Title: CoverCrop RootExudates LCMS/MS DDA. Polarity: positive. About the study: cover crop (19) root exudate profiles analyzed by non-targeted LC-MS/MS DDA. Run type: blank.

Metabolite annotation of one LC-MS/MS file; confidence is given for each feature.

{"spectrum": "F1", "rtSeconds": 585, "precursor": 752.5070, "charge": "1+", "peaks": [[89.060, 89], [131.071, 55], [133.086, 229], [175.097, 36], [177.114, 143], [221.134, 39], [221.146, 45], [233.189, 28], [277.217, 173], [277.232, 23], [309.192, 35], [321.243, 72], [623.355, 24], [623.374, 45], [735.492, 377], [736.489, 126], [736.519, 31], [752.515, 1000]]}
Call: Composition C38H74NO13+; not identified further.
Assigned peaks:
89.060 C4H9O2+
131.071 C6H11O3+
133.086 C6H13O3+
175.097 C8H15O4+
221.134 C17H17+
233.189 C16H25O+
277.217 C18H29O2+
309.192 C14H29O7+
321.243 C20H33O3+
735.492 C38H71O13+ loss of NH3
736.489 C37H70NO13+ loss of CH4
752.515 C38H74NO13+ (precursor)

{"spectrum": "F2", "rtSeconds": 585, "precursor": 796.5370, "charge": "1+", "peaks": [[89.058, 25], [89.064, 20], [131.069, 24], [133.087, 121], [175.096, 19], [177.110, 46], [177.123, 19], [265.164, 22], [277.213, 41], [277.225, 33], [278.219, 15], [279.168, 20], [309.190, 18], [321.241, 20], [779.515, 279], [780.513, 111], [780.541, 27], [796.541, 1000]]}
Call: Composition C40H78NO14+; not identified further.
Assigned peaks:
133.087 C6H13O3+
175.096 C8H15O4+
265.164 C12H25O6+
309.190 C14H29O7+
321.241 C20H33O3+
779.515 C40H75O14+ loss of NH3
780.513 C39H74NO14+ loss of CH4
796.541 C40H78NO14+ (precursor)

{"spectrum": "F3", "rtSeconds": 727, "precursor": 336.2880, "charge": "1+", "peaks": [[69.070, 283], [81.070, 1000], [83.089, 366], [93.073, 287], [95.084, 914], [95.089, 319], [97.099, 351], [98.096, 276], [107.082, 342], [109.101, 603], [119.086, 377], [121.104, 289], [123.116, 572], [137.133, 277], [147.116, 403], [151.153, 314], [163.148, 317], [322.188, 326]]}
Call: Composition C21H38NO2+; not identified further.
Assigned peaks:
69.070 C5H9+
81.070 C6H9+
95.084 C7H11+
98.096 C6H12N+
109.101 C8H13+
119.086 C9H11+
123.116 C9H15+
137.133 C10H17+
147.116 C11H15+
163.148 C12H19+
